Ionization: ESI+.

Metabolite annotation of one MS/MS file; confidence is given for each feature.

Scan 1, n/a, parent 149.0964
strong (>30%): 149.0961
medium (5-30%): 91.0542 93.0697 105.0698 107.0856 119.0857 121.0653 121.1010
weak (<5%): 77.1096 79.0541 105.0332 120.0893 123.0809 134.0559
Composition C10H13O+; not identified further. Confidence 1.00.
Annotated peaks: 79.0541 = C6H7+ loss of C4H6O; 91.0542 = C7H7+ loss of C3H6O; 93.0697 = C7H9+ loss of C3H4O; 105.0332 = C7H5O+ loss of C3H8; 105.0698 = C8H9+ loss of C2H4O; 107.0856 = C8H11+ loss of C2H2O; 119.0857 = C9H11+ loss of CH2O; 121.0653 = C8H9O+ loss of C2H4; 121.1010 = C9H13+ loss of CO; 123.0809 = C8H11O+ loss of C2H2; 149.0961 = precursor

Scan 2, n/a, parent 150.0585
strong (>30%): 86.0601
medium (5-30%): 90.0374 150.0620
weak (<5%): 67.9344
C5H12NO2S+; most likely C5H11NO2S as [M+H]+. No structure assigned. Confidence 0.94.
Annotated peaks: 86.0601 = C4H8NO+ loss of CH4OS; 90.0374 = C3H8NS+ loss of C2H4O2
Possible structures for C5H11NO2S [M+H]+ (probability): N-(2-methylsulfinylethyl)acetamide, CC(=O)NCCS(C)=O (in silico) (0.10); N-methyl-N-(methylsulfinylmethyl)acetamide, CC(=O)N(C)CS(C)=O (0.05); other (0.85)

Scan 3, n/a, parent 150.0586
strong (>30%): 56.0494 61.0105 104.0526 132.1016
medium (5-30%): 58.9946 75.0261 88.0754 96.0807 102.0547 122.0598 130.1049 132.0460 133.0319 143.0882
Methionine, CSCCC(N)C(=O)O; C5H11NO2S, [M+H]+. No standard was run. Likely class: Carboxylic acids and derivatives. Confidence 0.92.
Annotated peaks: 56.0494 = C3H6N+ loss of C2H6O2S; 58.9946 = C2H3S+ loss of C3H9NO2; 61.0105 = C2H5S+ loss of C3H7NO2; 75.0261 = C3H7S+ loss of C2H5NO2; 88.0754 = C4H10NO+ loss of CH2OS; 102.0547 = C4H8NO2+ loss of CH4S; 104.0526 = C4H10NS+ loss of CH2O2; 133.0319 = C5H9O2S+ loss of NH3
Possible structures for C5H11NO2S [M+H]+ (probability): Methionine, CSCCC(N)C(=O)O (0.92); other (0.08)

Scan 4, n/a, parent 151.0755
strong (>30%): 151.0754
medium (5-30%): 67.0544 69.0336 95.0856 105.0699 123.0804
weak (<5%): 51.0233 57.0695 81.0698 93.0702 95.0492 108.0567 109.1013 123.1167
C9H11O2+; most likely C9H10O2 as [M+H]+. No structure assigned. Confidence 0.71.
Annotated peaks: 51.0233 = C4H3+ loss of C5H8O2; 67.0544 = C5H7+ loss of C4H4O2; 69.0336 = C4H5O+ loss of C5H6O; 93.0702 = C7H9+ loss of C2H2O2; 95.0856 = C7H11+ loss of C2O2; 105.0699 = C8H9+ loss of CH2O2; 123.0804 = C8H11O+ loss of CO; 151.0754 = precursor
Possible structures for C9H10O2 [M+H]+ (probability): 2-Ethyl-4-(2-furanyl)-2-propenal, CCC(C=O)=Cc1ccco1 (0.12); 2-methyl-3-(3-methylfuran-2-yl)prop-2-enal, CC(C=O)=Cc1occc1C (0.06); other (0.82)

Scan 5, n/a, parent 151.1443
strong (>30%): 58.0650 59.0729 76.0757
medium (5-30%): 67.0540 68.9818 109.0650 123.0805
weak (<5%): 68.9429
Composition C6H19N2O2+; not identified further. Confidence 1.00.
Annotated peaks: 58.0650 = C3H8N+ loss of C3H11NO2; 67.0540 = C5H7+ loss of CH12N2O2; 76.0757 = C3H10NO+ loss of C3H9NO

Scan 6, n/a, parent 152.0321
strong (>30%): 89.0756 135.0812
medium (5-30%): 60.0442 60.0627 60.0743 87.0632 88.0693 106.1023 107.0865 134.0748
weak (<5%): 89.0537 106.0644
Not annotated.

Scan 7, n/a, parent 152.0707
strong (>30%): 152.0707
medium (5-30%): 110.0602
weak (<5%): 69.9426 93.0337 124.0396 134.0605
Composition C8H10NO2+; not identified further. Confidence 1.00.
Annotated peaks: 110.0602 = C6H8NO+ loss of C2H2O; 134.0605 = C8H8NO+ loss of H2O; 152.0707 = precursor

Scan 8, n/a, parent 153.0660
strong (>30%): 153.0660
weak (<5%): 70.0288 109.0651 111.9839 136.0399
C7H9N2O2+; most likely C7H8N2O2 as [M+H]+. No structure assigned. Confidence 0.98.
Annotated peaks: 70.0288 = C3H4NO+ loss of C4H5NO; 136.0399 = C7H6NO2+ loss of NH3; 153.0660 = precursor
Possible structures for C7H8N2O2 [M+H]+ (probability): N1-Methyl-4-pyridone-3-carboxamide, Cn1ccc(=O)c(C(N)=O)c1 (0.48); 2-methyl-4-oxo-3H-pyridine-3-carboxamide, CC1=NC=CC(=O)C1C(N)=O (0.04); other (0.48)

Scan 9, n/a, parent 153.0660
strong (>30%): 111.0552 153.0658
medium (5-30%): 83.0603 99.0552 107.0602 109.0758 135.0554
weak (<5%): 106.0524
Composition C7H9N2O2+; not identified further. Confidence 1.00.
Annotated peaks: 83.0603 = C4H7N2+ loss of C3H2O2; 99.0552 = C4H7N2O+ loss of C3H2O; 107.0602 = C6H7N2+ loss of CH2O2; 109.0758 = C6H9N2+ loss of CO2; 111.0552 = C5H7N2O+ loss of C2H2O; 135.0554 = C7H7N2O+ loss of H2O; 153.0658 = precursor

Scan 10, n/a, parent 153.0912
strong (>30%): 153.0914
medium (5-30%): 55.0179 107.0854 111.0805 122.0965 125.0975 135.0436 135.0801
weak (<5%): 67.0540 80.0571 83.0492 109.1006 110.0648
Composition C9H13O2+; not identified further. Confidence 0.99.
Annotated peaks: 55.0179 = C3H3O+ loss of C6H10O; 67.0540 = C5H7+ loss of C4H6O2; 83.0492 = C5H7O+ loss of C4H6O; 107.0854 = C8H11+ loss of CH2O2; 109.1006 = C8H13+ loss of CO2; 111.0805 = C7H11O+ loss of C2H2O; 135.0801 = C9H11O+ loss of H2O; 153.0914 = precursor

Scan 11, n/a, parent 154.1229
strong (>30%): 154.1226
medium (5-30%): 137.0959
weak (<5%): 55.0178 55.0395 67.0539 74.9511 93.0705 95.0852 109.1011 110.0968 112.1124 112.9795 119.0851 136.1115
Neutral formula C9H17NO2 ([M+H-H2O]+); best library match gabapentin, SMILES NCC1(CC(=O)O)CCCCC1.
Annotated peaks: 55.0178 = C3H3O+ loss of C6H13N; 67.0539 = C5H7+ loss of C4H9NO; 93.0705 = C7H9+ loss of C2H7NO; 95.0852 = C7H11+ loss of C2H5NO; 109.1011 = C8H13+ loss of CH3NO; 110.0968 = C7H12N+ loss of C2H4O; 119.0851 = C9H11+ loss of H2O + NH3; 136.1115 = C9H14N+ loss of H2O; 137.0959 = C9H13O+ loss of NH3; 154.1226 = precursor

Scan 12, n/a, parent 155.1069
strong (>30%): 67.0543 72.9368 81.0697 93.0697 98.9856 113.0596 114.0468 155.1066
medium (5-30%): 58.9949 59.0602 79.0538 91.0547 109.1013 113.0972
Composition C9H15O2+; not identified further. Confidence 0.99.
Annotated peaks: 67.0543 = C5H7+ loss of C4H8O2; 79.0538 = C6H7+ loss of C3H8O2; 81.0697 = C6H9+ loss of C3H6O2; 91.0547 = C7H7+ loss of C2H8O2; 93.0697 = C7H9+ loss of C2H6O2; 109.1013 = C8H13+ loss of CH2O2; 113.0596 = C6H9O2+ loss of C3H6; 155.1066 = precursor

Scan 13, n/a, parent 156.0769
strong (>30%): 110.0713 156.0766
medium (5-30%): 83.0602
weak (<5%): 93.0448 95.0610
histidine, NC(Cc1c[nH]cn1)C(=O)O; C6H9N3O2, [M+H]+. No standard was run. Confidence 0.91.
Annotated peaks: 83.0602 = C4H7N2+ loss of C2H3NO2; 93.0448 = C5H5N2+ loss of CH5NO2; 110.0713 = C5H8N3+ histidine immonium; 156.0766 = precursor
Possible structures for C6H9N3O2 [M+H]+ (probability): histidine, NC(Cc1c[nH]cn1)C(=O)O (0.91); other (0.09)

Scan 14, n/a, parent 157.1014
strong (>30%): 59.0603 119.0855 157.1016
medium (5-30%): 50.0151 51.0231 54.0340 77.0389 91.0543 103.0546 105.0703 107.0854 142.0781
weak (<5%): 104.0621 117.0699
Composition C12H13+; not identified further. Confidence 0.93.
Annotated peaks: 50.0151 = C4H2+•; 51.0231 = C4H3+ loss of C8H10; 77.0389 = C6H5+ loss of C6H8; 91.0543 = C7H7+ loss of C5H6; 103.0546 = C8H7+ loss of C4H6; 105.0703 = C8H9+ loss of C4H4; 107.0854 = C8H11+ loss of C4H2; 117.0699 = C9H9+ loss of C3H4; 119.0855 = C9H11+ loss of C3H2; 142.0781 = C11H10+•; 157.1016 = precursor

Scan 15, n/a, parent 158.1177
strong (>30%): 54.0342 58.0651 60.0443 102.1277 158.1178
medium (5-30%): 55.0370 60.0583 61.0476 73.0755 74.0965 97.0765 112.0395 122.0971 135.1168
Composition C8H16NO2+; not identified further. Confidence 0.94.
Annotated peaks: 54.0342 = C3H4N+ loss of C5H12O2; 58.0651 = C3H8N+ loss of C5H8O2; 60.0443 = C2H6NO+ loss of C6H10O; 74.0965 = C4H12N+ loss of C4H4O2; 102.1277 = C6H16N+ loss of C2O2; 122.0971 = C8H12N+ loss of 2 H2O; 158.1178 = precursor

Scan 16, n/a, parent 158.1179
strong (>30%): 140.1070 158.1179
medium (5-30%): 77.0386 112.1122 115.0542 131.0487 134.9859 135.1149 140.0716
Composition C8H16NO2+; not identified further. Confidence 0.98.
Annotated peaks: 77.0386 = C6H5+ loss of C2H11NO2; 112.1122 = C7H14N+ loss of CH2O2; 140.1070 = C8H14NO+ loss of H2O; 158.1179 = precursor

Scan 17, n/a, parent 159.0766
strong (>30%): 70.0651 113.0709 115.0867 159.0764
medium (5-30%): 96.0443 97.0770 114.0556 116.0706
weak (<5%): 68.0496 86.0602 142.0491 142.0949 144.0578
C6H11N2O3+; most likely C6H10N2O3 as [M+H]+. No structure assigned. Confidence 0.84.
Annotated peaks: 68.0496 = C4H6N+ loss of C2H5NO3; 70.0651 = C4H8N+ loss of C2H3NO3; 86.0602 = C4H8NO+ loss of C2H3NO2; 96.0443 = C5H6NO+ loss of CH5NO2; 113.0709 = C5H9N2O+ loss of CH2O2; 114.0556 = C5H8NO2+ loss of CH3NO; 115.0867 = C5H11N2O+ loss of CO2; 116.0706 = C5H10NO2+ loss of HNCO; 142.0491 = C6H8NO3+ loss of NH3; 159.0764 = precursor
Possible structures for C6H10N2O3 [M+H]+ (probability): NC(CCCN=C=O)C(=O)O (in silico) (0.09); 2-oxo-1,3-diazepane-4-carboxylic acid, O=C1NCCCC(C(=O)O)N1 (0.07); other (0.84)

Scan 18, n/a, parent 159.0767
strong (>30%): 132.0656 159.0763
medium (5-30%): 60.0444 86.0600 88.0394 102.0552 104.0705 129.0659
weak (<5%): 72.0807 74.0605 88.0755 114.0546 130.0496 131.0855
Composition C6H11N2O3+; not identified further. Likely class: Carboxylic acids and derivatives. Confidence 0.97.
Annotated peaks: 60.0444 = C2H6NO+ loss of C4H5NO2; 74.0605 = C3H8NO+ loss of C3H3NO2; 86.0600 = C4H8NO+ loss of C2H3NO2; 88.0394 = C3H6NO2+ loss of C3H5NO; 88.0755 = C4H10NO+ loss of C2HNO2; 102.0552 = C4H8NO2+ loss of C2H3NO; 104.0705 = C4H10NO2+ loss of C2HNO; 114.0546 = C5H8NO2+ loss of CH3NO; 129.0659 = C5H9N2O2+ loss of CH2O; 130.0496 = C5H8NO3+ loss of CH3N; 132.0656 = C5H10NO3+ loss of HCN; 159.0763 = precursor
Possible structures for C6H10N2O3 [M+H]+ (probability): 2-[cyanomethyl(2-hydroxyethyl)amino]acetic acid, N#CCN(CCO)CC(=O)O (0.20); other (0.80)

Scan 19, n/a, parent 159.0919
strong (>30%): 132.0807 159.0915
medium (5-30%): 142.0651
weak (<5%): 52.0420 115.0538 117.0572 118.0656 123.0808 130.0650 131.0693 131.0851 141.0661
C10H11N2+; most likely C10H10N2 as [M+H]+. No structure assigned. Confidence 0.81.
Annotated peaks: 115.0538 = C9H7+ loss of CH4N2; 130.0650 = C9H8N+ loss of CH3N; 132.0807 = C9H10N+ loss of HCN; 142.0651 = C10H8N+ loss of NH3; 159.0915 = precursor
Possible structures for C10H10N2 [M+H]+ (probability): 1,2,3,4-tetrahydropyrrolo[2,3-b]indole, c1ccc2c3c([nH]c2c1)NCC3 (0.15); other (0.85)

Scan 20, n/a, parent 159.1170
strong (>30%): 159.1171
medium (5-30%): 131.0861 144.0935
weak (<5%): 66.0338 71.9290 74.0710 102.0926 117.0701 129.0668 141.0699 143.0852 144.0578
Composition C12H15+; not identified further. Confidence 0.94.
Annotated peaks: 117.0701 = C9H9+ loss of C3H6; 131.0861 = C10H11+ loss of C2H4; 143.0852 = C11H11+ loss of CH4; 144.0935 = C11H12+•; 159.1171 = precursor
